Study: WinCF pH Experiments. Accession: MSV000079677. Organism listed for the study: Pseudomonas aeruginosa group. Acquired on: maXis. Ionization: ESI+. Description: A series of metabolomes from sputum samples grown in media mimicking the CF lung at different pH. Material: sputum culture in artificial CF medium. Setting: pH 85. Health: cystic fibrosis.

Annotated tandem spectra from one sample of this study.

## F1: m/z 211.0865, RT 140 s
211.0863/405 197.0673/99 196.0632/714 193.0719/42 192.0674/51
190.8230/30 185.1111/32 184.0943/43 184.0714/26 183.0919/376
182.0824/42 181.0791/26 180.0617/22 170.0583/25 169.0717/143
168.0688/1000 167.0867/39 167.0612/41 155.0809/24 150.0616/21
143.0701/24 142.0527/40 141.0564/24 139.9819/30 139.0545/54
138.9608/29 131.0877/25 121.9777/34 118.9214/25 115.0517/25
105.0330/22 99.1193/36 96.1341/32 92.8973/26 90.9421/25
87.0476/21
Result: [M+H]+ of Pyocyanin (C13H10N2O); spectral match. Cn1c2cccc(=O)c-2nc2ccccc21

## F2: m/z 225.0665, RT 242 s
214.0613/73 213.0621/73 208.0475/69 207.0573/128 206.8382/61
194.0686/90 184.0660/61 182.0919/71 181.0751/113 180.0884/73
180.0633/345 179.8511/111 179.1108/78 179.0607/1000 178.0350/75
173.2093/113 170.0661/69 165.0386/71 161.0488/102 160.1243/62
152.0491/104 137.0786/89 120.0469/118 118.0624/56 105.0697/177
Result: Fragment formulas: 181.0751 C12H9N2+, 179.0607 C12H7N2+, 152.0491 C11H6N+. Likely formula C13H8N2O2 ([M+H]+, ion C13H9N2O2+).
Possible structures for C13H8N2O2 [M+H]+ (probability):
- 0.32 phenazine-1-carboxylic acid, O=C(O)c1cccc2nc3ccccc3nc12
- 0.04 phenazine-2-carboxylic acid, O=C(O)c1ccc2nc3ccccc3nc2c1
- 0.64 other

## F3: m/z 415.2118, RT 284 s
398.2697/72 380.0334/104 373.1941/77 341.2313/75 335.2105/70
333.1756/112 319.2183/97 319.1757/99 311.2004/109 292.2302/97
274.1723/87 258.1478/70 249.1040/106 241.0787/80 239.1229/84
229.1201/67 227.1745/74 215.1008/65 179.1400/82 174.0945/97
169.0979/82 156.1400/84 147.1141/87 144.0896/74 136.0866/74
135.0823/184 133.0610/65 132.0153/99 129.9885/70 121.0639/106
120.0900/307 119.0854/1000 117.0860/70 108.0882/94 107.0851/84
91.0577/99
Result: Main product ions: 311.2004 C21H27O2+, 121.0639 C8H9O+, 119.0854 C9H11+, 107.0851 C8H11+. Composition C24H31O6+; not identified further.

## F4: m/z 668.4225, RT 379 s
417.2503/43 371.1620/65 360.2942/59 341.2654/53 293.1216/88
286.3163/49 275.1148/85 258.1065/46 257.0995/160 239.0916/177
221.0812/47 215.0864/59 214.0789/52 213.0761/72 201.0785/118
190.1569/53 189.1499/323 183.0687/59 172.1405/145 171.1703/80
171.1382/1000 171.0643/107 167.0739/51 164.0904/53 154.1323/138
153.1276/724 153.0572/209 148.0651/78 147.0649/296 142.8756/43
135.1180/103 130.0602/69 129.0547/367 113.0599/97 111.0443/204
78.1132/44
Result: Main product ions: 171.1382 C10H19O2+, 153.1276 C10H17O+, 147.0649 C6H11O4+, 129.0547 C6H9O3+. Composition C32H62NO13+; not identified further.

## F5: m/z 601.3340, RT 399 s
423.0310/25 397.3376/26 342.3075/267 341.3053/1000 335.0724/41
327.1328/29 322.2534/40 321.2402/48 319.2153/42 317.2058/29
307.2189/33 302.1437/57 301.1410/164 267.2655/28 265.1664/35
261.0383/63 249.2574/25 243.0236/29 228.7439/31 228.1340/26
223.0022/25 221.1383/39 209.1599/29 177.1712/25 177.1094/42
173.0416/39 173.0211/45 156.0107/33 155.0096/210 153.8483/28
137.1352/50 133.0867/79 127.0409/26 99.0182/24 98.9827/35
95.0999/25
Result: Assigned ions: 341.3053 C21H41O3+, 321.2402 C20H33O3+, 301.1410 C11H26O7P+, 173.0211 C3H10O6P+, 155.0096 C3H8O5P+, 133.0867 C6H13O3+. [M+H]+ of LPI 18:0, C27H53O12P.

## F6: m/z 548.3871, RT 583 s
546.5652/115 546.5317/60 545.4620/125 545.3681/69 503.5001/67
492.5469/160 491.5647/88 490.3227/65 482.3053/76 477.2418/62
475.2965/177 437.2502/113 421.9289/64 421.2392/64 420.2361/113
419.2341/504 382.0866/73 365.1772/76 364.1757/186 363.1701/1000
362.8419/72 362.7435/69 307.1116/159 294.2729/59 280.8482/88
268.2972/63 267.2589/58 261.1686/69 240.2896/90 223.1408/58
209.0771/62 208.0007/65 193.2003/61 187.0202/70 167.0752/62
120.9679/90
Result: Not annotated.

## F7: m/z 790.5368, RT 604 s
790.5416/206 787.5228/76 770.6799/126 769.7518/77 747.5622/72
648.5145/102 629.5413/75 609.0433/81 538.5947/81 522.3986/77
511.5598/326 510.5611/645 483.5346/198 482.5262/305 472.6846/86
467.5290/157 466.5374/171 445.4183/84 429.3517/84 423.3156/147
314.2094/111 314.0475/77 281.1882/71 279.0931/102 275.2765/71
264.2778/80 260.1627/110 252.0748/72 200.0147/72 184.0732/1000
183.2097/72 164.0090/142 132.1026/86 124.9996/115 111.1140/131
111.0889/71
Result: Best ion formula, uncertain: C45H77NO8P+.

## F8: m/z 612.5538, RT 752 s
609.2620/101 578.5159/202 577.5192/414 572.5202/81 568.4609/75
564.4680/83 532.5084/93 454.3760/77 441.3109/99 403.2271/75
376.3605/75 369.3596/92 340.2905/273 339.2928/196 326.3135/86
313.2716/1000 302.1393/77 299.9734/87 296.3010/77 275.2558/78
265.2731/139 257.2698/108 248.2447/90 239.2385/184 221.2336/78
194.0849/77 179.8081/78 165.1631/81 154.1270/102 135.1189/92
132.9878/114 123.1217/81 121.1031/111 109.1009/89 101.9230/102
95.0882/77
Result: Peaks explained: 577.5192 C37H69O4+, 313.2716 C19H37O3+. Composition C37H74NO5+; not identified further. Class: Glycerolipids.

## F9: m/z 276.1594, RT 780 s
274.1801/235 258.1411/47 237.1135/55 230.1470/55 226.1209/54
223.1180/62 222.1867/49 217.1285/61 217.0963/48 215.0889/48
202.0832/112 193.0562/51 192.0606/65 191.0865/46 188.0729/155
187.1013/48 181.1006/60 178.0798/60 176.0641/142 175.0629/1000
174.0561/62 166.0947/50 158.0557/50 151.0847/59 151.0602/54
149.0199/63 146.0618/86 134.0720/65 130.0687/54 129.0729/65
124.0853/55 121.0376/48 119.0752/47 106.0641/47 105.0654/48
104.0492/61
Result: Peaks explained: 226.1209 C15H16NO+, 181.1006 C14H13+, 104.0492 C7H6N+. Likely formula C16H21NO3 ([M+H]+, ion C16H22NO3+).
